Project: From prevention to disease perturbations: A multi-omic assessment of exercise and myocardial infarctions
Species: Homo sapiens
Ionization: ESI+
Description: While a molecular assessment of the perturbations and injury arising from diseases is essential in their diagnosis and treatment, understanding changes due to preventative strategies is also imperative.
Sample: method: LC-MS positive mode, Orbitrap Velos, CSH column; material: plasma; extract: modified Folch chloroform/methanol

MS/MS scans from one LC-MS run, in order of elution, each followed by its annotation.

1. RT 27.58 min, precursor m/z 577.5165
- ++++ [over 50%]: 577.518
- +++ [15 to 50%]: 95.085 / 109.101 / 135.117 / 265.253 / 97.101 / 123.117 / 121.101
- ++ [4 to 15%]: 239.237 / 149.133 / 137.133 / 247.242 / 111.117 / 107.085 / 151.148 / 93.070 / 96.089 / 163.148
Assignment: Ion formula C37H69O4+; adduct and structure open. Likely class: Glycerolipids.
Peaks: 93.070 = C7H9+; 95.085 = C7H11+; 97.101 = C7H13+; 107.085 = C8H11+; 109.101 = C8H13+; 111.117 = C8H15+; 121.101 = C9H13+; 123.117 = C9H15+; 135.117 = C10H15+; 137.133 = C10H17+; 149.133 = C11H17+; 151.148 = C11H19+; 163.148 = C12H19+; 239.237 = C16H31O+; 247.242 = C18H31+; 265.253 = C18H33O+; 577.518 = precursor

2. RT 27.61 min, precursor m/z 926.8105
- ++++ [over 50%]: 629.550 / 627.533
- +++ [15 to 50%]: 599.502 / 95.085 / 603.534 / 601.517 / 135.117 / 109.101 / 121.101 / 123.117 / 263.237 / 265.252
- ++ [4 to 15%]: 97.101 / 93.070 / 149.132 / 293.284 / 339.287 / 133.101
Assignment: Lipid: TG 56:5 (C59H104O6, [M+NH4]+).
Peaks: 93.070 = C7H9+; 95.085 = C7H11+; 97.101 = C7H13+; 109.101 = C8H13+; 121.101 = C9H13+; 123.117 = C9H15+; 133.101 = C10H13+; 135.117 = C10H15+; 149.132 = C11H17+; 263.237 = C18H31O+; 265.252 = C18H33O+; 293.284 = C20H37O+; 599.502 = C39H67O4+; 601.517 = C39H69O4+; 603.534 = C39H71O4+; 627.533 = C41H71O4+; 629.550 = C41H73O4+

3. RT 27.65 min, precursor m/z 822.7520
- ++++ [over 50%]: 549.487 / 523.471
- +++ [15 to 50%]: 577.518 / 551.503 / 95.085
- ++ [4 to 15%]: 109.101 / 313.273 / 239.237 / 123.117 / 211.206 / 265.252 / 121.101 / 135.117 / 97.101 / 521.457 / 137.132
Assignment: Level 3: TG 48:1 | C51H96O6 | [M+NH4]+.
Peaks: 95.085 = C7H11+; 97.101 = C7H13+; 109.101 = C8H13+; 121.101 = C9H13+; 123.117 = C9H15+; 135.117 = C10H15+; 137.132 = C10H17+; 211.206 = C14H27O+; 239.237 = C16H31O+; 265.252 = C18H33O+; 313.273 = C19H37O3+; 521.457 = C33H61O4+; 523.471 = C33H63O4+; 549.487 = C35H65O4+; 551.503 = C35H67O4+; 577.518 = C37H69O4+

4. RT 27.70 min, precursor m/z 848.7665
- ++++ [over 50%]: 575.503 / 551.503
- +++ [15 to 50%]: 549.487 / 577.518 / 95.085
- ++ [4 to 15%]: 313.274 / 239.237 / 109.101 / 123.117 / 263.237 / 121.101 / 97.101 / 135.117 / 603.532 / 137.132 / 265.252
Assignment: triacylglycerol; TG 50:2; C53H98O6; [M+NH4]+.
Peaks: 95.085 = C7H11+; 97.101 = C7H13+; 109.101 = C8H13+; 121.101 = C9H13+; 123.117 = C9H15+; 135.117 = C10H15+; 137.132 = C10H17+; 239.237 = C16H31O+; 263.237 = C18H31O+; 265.252 = C18H33O+; 313.274 = C19H37O3+; 549.487 = C35H65O4+; 551.503 = C35H67O4+; 575.503 = C37H67O4+; 577.518 = C37H69O4+; 603.532 = C39H71O4+

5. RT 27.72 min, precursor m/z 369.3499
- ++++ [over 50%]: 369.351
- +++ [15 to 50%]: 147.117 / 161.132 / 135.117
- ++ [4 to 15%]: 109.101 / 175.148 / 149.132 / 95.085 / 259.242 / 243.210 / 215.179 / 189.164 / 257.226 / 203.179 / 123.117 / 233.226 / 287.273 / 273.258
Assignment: Ion formula C27H45+; adduct and structure open. Likely class: Steroids and steroid derivatives.
Peaks: 95.085 = C7H11+; 109.101 = C8H13+; 123.117 = C9H15+; 135.117 = C10H15+; 147.117 = C11H15+; 149.132 = C11H17+; 161.132 = C12H17+; 175.148 = C13H19+; 189.164 = C14H21+; 203.179 = C15H23+; 215.179 = C16H23+; 233.226 = C17H29+; 243.210 = C18H27+; 257.226 = C19H29+; 259.242 = C19H31+; 273.258 = C20H33+ (loss of C7H12); 287.273 = C21H35+ (loss of C6H10); 369.351 = precursor

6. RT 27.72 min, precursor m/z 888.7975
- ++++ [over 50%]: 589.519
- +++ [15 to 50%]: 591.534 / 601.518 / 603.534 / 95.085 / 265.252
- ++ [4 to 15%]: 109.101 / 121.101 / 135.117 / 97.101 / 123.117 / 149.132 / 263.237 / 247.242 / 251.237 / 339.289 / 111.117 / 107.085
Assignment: triacylglycerol; TG 53:3; C56H102O6; [M+NH4]+.
Peaks: 95.085 = C7H11+; 97.101 = C7H13+; 107.085 = C8H11+; 109.101 = C8H13+; 111.117 = C8H15+; 121.101 = C9H13+; 123.117 = C9H15+; 135.117 = C10H15+; 149.132 = C11H17+; 247.242 = C18H31+; 251.237 = C17H31O+; 263.237 = C18H31O+; 265.252 = C18H33O+; 339.289 = C21H39O3+; 589.519 = C38H69O4+; 591.534 = C38H71O4+; 601.518 = C39H69O4+; 603.534 = C39H71O4+

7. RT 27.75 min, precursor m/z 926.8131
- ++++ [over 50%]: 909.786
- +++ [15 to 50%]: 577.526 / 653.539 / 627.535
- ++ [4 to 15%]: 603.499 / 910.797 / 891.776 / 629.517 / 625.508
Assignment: Ion formula C59H108NO6+; adduct and structure open.
Peaks: 603.499 = C38H67O5+; 627.535 = C41H71O4+; 653.539 = C42H71NO4+•; 891.776 = C59H103O5+ (loss of H2O + NH3); 909.786 = C59H105O6+ (loss of NH3)

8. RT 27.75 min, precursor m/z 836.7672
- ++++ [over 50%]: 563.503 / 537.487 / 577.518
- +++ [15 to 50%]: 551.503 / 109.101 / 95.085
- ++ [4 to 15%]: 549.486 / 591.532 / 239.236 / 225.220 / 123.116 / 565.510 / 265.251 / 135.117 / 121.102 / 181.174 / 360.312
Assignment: triacylglycerol; TG 49:1; C52H98O6; [M+NH4]+.
Peaks: 95.085 = C7H11+; 109.101 = C8H13+; 121.102 = C9H13+; 123.116 = C9H15+; 135.117 = C10H15+; 239.236 = C16H31O+; 360.312 = C20H42NO4+; 537.487 = C34H65O4+; 549.486 = C35H65O4+; 551.503 = C35H67O4+; 563.503 = C36H67O4+; 577.518 = C37H69O4+; 591.532 = C38H71O4+

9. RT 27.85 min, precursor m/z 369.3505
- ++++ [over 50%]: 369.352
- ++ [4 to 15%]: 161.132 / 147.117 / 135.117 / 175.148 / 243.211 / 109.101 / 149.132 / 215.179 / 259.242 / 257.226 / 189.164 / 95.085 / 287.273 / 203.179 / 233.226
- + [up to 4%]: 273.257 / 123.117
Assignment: Ion formula C27H45+; adduct and structure open.
Peaks: 95.085 = C7H11+; 109.101 = C8H13+; 123.117 = C9H15+; 135.117 = C10H15+; 147.117 = C11H15+; 149.132 = C11H17+; 161.132 = C12H17+; 175.148 = C13H19+; 189.164 = C14H21+; 203.179 = C15H23+; 215.179 = C16H23+; 233.226 = C17H29+; 243.211 = C18H27+; 257.226 = C19H29+; 259.242 = C19H31+; 273.257 = C20H33+ (loss of C7H12); 287.273 = C21H35+ (loss of C6H10); 369.352 = precursor

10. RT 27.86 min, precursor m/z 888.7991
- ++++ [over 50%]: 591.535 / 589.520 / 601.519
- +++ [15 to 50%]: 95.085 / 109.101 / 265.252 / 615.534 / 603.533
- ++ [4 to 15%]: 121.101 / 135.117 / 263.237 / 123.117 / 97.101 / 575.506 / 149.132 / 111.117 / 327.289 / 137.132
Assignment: Level 3: TG 53:3 | C56H102O6 | [M+NH4]+. Only the total of carbons and double bonds is known.
Peaks: 95.085 = C7H11+; 97.101 = C7H13+; 109.101 = C8H13+; 111.117 = C8H15+; 121.101 = C9H13+; 123.117 = C9H15+; 135.117 = C10H15+; 137.132 = C10H17+; 149.132 = C11H17+; 263.237 = C18H31O+; 265.252 = C18H33O+; 327.289 = C20H39O3+; 589.520 = C38H69O4+; 591.535 = C38H71O4+; 601.519 = C39H69O4+; 603.533 = C39H71O4+; 615.534 = C40H71O4+

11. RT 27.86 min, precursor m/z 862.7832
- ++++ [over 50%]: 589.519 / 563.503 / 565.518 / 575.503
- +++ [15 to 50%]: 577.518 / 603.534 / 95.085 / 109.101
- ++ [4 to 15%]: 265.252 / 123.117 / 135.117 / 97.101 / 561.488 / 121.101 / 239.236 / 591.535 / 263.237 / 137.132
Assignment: triacylglycerol; TG 51:2; C54H100O6; [M+NH4]+.
Peaks: 95.085 = C7H11+; 97.101 = C7H13+; 109.101 = C8H13+; 121.101 = C9H13+; 123.117 = C9H15+; 135.117 = C10H15+; 137.132 = C10H17+; 239.236 = C16H31O+; 263.237 = C18H31O+; 265.252 = C18H33O+; 561.488 = C36H65O4+; 563.503 = C36H67O4+; 565.518 = C36H69O4+; 575.503 = C37H67O4+; 577.518 = C37H69O4+; 589.519 = C38H69O4+; 591.535 = C38H71O4+; 603.534 = C39H71O4+

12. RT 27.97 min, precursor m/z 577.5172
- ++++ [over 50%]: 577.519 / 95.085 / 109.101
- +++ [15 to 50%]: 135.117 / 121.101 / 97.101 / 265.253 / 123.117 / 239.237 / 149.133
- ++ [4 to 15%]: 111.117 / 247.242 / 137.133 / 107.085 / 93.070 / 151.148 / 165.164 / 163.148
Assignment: Ion formula C37H69O4+; adduct and structure open. Likely class: Glycerolipids.
Peaks: 93.070 = C7H9+; 95.085 = C7H11+; 97.101 = C7H13+; 107.085 = C8H11+; 109.101 = C8H13+; 111.117 = C8H15+; 121.101 = C9H13+; 123.117 = C9H15+; 135.117 = C10H15+; 137.133 = C10H17+; 149.133 = C11H17+; 151.148 = C11H19+; 163.148 = C12H19+; 165.164 = C12H21+; 239.237 = C16H31O+; 247.242 = C18H31+; 265.253 = C18H33O+; 577.519 = precursor

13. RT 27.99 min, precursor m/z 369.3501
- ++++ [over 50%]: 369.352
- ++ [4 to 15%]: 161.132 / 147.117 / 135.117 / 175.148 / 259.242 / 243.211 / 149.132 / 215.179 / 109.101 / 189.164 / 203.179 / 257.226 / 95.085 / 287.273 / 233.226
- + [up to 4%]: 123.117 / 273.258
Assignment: Ion formula C27H45+; adduct and structure open. Likely class: Steroids and steroid derivatives.
Peaks: 95.085 = C7H11+; 109.101 = C8H13+; 123.117 = C9H15+; 135.117 = C10H15+; 147.117 = C11H15+; 149.132 = C11H17+; 161.132 = C12H17+; 175.148 = C13H19+; 189.164 = C14H21+; 203.179 = C15H23+; 215.179 = C16H23+; 233.226 = C17H29+; 243.211 = C18H27+; 257.226 = C19H29+; 259.242 = C19H31+; 273.258 = C20H33+ (loss of C7H12); 287.273 = C21H35+ (loss of C6H10); 369.352 = precursor

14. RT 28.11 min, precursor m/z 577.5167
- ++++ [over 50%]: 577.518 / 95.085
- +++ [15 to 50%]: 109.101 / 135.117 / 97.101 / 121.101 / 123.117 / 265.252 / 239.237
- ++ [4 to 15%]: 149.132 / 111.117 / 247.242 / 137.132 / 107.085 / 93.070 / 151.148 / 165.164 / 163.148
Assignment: Ion formula C37H69O4+; adduct and structure open. Likely class: Glycerolipids.
Peaks: 93.070 = C7H9+; 95.085 = C7H11+; 97.101 = C7H13+; 107.085 = C8H11+; 109.101 = C8H13+; 111.117 = C8H15+; 121.101 = C9H13+; 123.117 = C9H15+; 135.117 = C10H15+; 137.132 = C10H17+; 149.132 = C11H17+; 151.148 = C11H19+; 163.148 = C12H19+; 165.164 = C12H21+; 239.237 = C16H31O+; 247.242 = C18H31+; 265.252 = C18H33O+; 577.518 = precursor

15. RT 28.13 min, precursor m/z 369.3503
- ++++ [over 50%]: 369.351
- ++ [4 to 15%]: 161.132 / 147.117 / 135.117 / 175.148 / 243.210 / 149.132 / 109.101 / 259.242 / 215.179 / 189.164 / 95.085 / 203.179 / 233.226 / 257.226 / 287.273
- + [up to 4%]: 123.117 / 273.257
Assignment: Ion formula C27H45+; adduct and structure open. Likely class: Steroids and steroid derivatives.
Peaks: 95.085 = C7H11+; 109.101 = C8H13+; 123.117 = C9H15+; 135.117 = C10H15+; 147.117 = C11H15+; 149.132 = C11H17+; 161.132 = C12H17+; 175.148 = C13H19+; 189.164 = C14H21+; 203.179 = C15H23+; 215.179 = C16H23+; 233.226 = C17H29+; 243.210 = C18H27+; 257.226 = C19H29+; 259.242 = C19H31+; 273.257 = C20H33+ (loss of C7H12); 287.273 = C21H35+ (loss of C6H10); 369.351 = precursor

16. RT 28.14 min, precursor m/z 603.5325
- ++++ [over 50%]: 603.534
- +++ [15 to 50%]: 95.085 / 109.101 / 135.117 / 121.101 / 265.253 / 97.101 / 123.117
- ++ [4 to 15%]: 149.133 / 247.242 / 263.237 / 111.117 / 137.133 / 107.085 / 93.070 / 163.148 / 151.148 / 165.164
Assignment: Ion formula C39H71O4+; adduct and structure open.
Peaks: 93.070 = C7H9+; 95.085 = C7H11+; 97.101 = C7H13+; 107.085 = C8H11+; 109.101 = C8H13+; 111.117 = C8H15+; 121.101 = C9H13+; 123.117 = C9H15+; 135.117 = C10H15+; 137.133 = C10H17+; 149.133 = C11H17+; 151.148 = C11H19+; 163.148 = C12H19+; 165.164 = C12H21+; 247.242 = C18H31+; 263.237 = C18H31O+; 265.253 = C18H33O+; 603.534 = precursor

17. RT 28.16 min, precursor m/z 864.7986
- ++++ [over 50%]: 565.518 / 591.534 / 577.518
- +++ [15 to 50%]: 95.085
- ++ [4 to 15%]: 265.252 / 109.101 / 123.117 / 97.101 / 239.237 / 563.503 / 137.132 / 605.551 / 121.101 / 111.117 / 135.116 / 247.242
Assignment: triacylglycerol; TG 51:1; C54H102O6; [M+NH4]+.
Peaks: 95.085 = C7H11+; 97.101 = C7H13+; 109.101 = C8H13+; 111.117 = C8H15+; 121.101 = C9H13+; 123.117 = C9H15+; 135.116 = C10H15+; 137.132 = C10H17+; 239.237 = C16H31O+; 247.242 = C18H31+; 265.252 = C18H33O+; 563.503 = C36H67O4+; 565.518 = C36H69O4+; 577.518 = C37H69O4+; 591.534 = C38H71O4+; 605.551 = C39H73O4+

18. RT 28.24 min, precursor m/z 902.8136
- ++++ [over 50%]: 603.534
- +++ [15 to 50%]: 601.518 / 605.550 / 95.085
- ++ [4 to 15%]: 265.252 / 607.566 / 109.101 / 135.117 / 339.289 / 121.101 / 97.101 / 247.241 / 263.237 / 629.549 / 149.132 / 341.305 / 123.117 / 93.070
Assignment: Level 3: TG 54:3 | C57H104O6 | [M+NH4]+.
Peaks: 93.070 = C7H9+; 95.085 = C7H11+; 97.101 = C7H13+; 109.101 = C8H13+; 121.101 = C9H13+; 123.117 = C9H15+; 135.117 = C10H15+; 149.132 = C11H17+; 247.241 = C18H31+; 263.237 = C18H31O+; 265.252 = C18H33O+; 339.289 = C21H39O3+; 341.305 = C21H41O3+; 601.518 = C39H69O4+; 603.534 = C39H71O4+; 605.550 = C39H73O4+; 607.566 = C39H75O4+; 629.549 = C41H73O4+

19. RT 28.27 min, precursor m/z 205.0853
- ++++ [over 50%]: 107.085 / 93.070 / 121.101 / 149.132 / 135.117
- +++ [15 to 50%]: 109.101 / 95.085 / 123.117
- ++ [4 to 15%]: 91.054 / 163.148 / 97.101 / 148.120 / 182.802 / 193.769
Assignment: Ion formula C12H13O3+; adduct and structure open.
Peaks: 91.054 = C7H7+; 93.070 = C7H9+; 107.085 = C8H11+ (loss of C4H2O3); 121.101 = C9H13+ (loss of C3O3)

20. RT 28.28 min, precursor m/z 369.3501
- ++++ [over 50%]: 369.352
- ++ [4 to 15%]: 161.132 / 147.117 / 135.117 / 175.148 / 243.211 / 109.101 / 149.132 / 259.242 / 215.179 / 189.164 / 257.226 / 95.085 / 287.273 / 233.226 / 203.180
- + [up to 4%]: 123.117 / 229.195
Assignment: Ion formula C27H45+; adduct and structure open. Likely class: Steroids and steroid derivatives.
Peaks: 95.085 = C7H11+; 109.101 = C8H13+; 123.117 = C9H15+; 135.117 = C10H15+; 147.117 = C11H15+; 149.132 = C11H17+; 161.132 = C12H17+; 175.148 = C13H19+; 189.164 = C14H21+; 203.180 = C15H23+; 215.179 = C16H23+; 229.195 = C17H25+; 233.226 = C17H29+; 243.211 = C18H27+; 257.226 = C19H29+; 259.242 = C19H31+; 287.273 = C21H35+ (loss of C6H10); 369.352 = precursor

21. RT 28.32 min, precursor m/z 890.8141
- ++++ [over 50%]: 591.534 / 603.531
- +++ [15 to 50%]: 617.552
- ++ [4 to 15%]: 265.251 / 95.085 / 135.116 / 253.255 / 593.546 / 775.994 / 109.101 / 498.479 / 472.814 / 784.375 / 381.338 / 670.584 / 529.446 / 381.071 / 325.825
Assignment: Lipid: TG 53:2 (C56H104O6, [M+NH4]+). Only the total of carbons and double bonds is known.
Peaks: 95.085 = C7H11+; 109.101 = C8H13+; 135.116 = C10H15+; 265.251 = C18H33O+; 381.338 = C24H45O3+; 529.446 = C31H61O6+; 591.534 = C38H71O4+; 603.531 = C39H71O4+; 617.552 = C40H73O4+

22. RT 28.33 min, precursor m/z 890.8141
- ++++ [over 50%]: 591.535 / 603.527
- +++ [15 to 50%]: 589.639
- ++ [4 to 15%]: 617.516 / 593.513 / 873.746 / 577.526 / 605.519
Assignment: Ion C56H108NO6+, likely [M+NH4]+ of C56H104O6; structure open. Likely class: Glycerolipids.
Peaks: 591.535 = C38H71O4+; 593.513 = C37H69O5+

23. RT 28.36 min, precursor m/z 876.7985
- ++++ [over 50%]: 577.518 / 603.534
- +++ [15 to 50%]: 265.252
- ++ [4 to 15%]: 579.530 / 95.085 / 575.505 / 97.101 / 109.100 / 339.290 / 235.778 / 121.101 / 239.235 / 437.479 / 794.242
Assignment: [M+NH4]+ of TG 52:2, C55H102O6 (rule-based lipid annotation). Only the total of carbons and double bonds is known.
Peaks: 95.085 = C7H11+; 97.101 = C7H13+; 109.100 = C8H13+; 121.101 = C9H13+; 265.252 = C18H33O+; 339.290 = C21H39O3+; 575.505 = C37H67O4+; 577.518 = C37H69O4+; 603.534 = C39H71O4+

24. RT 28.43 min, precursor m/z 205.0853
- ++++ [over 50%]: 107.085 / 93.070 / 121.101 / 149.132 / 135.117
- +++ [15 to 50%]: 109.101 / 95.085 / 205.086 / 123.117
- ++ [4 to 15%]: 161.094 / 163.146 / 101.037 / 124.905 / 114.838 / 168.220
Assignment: Ion formula C12H13O3+; adduct and structure open.
Peaks: 93.070 = C7H9+; 107.085 = C8H11+ (loss of C4H2O3); 121.101 = C9H13+ (loss of C3O3); 205.086 = precursor

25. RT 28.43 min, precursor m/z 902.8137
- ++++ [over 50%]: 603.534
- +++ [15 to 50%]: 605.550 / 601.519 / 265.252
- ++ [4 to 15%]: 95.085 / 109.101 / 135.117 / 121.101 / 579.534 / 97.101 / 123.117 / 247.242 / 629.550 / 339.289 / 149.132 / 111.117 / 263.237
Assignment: [M+NH4]+ of TG 54:3, C57H104O6 (rule-based lipid annotation).
Peaks: 95.085 = C7H11+; 97.101 = C7H13+; 109.101 = C8H13+; 111.117 = C8H15+; 121.101 = C9H13+; 123.117 = C9H15+; 135.117 = C10H15+; 149.132 = C11H17+; 247.242 = C18H31+; 263.237 = C18H31O+; 265.252 = C18H33O+; 339.289 = C21H39O3+; 579.534 = C37H71O4+; 601.519 = C39H69O4+; 603.534 = C39H71O4+; 605.550 = C39H73O4+; 629.550 = C41H73O4+

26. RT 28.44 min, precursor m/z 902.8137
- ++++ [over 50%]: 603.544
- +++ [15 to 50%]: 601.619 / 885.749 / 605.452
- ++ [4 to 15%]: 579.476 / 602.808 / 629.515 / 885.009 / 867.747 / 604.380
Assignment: Ion formula C57H108NO6+; adduct and structure open. Likely class: Glycerolipids.

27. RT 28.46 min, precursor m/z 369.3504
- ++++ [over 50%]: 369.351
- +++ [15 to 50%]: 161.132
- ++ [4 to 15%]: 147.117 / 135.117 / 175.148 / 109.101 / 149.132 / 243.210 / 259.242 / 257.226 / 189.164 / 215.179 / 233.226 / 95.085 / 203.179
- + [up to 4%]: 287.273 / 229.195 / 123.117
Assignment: Ion formula C27H45+; adduct and structure open. Likely class: Steroids and steroid derivatives.
Peaks: 95.085 = C7H11+; 109.101 = C8H13+; 123.117 = C9H15+; 135.117 = C10H15+; 147.117 = C11H15+; 149.132 = C11H17+; 161.132 = C12H17+; 175.148 = C13H19+; 189.164 = C14H21+; 203.179 = C15H23+; 215.179 = C16H23+; 229.195 = C17H25+; 233.226 = C17H29+; 243.210 = C18H27+; 257.226 = C19H29+; 259.242 = C19H31+; 287.273 = C21H35+ (loss of C6H10); 369.351 = precursor

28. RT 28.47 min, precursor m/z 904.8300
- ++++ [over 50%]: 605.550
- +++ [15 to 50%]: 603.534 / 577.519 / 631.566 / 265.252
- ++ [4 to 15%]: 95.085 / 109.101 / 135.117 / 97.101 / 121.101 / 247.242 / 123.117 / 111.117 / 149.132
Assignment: Level 3: TG 54:2 | C57H106O6 | [M+NH4]+.
Peaks: 95.085 = C7H11+; 97.101 = C7H13+; 109.101 = C8H13+; 111.117 = C8H15+; 121.101 = C9H13+; 123.117 = C9H15+; 135.117 = C10H15+; 149.132 = C11H17+; 247.242 = C18H31+; 265.252 = C18H33O+; 577.519 = C37H69O4+; 603.534 = C39H71O4+; 605.550 = C39H73O4+; 631.566 = C41H75O4+

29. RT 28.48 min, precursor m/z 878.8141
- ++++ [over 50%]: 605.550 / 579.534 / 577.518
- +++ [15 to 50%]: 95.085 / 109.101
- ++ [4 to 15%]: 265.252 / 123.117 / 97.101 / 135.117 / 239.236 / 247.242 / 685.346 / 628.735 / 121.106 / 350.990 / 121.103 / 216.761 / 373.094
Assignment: Level 3: TG 52:1 | C55H104O6 | [M+NH4]+. Sum composition; the individual chains are not resolved.
Peaks: 95.085 = C7H11+; 97.101 = C7H13+; 109.101 = C8H13+; 123.117 = C9H15+; 135.117 = C10H15+; 239.236 = C16H31O+; 247.242 = C18H31+; 265.252 = C18H33O+; 577.518 = C37H69O4+; 579.534 = C37H71O4+; 605.550 = C39H73O4+
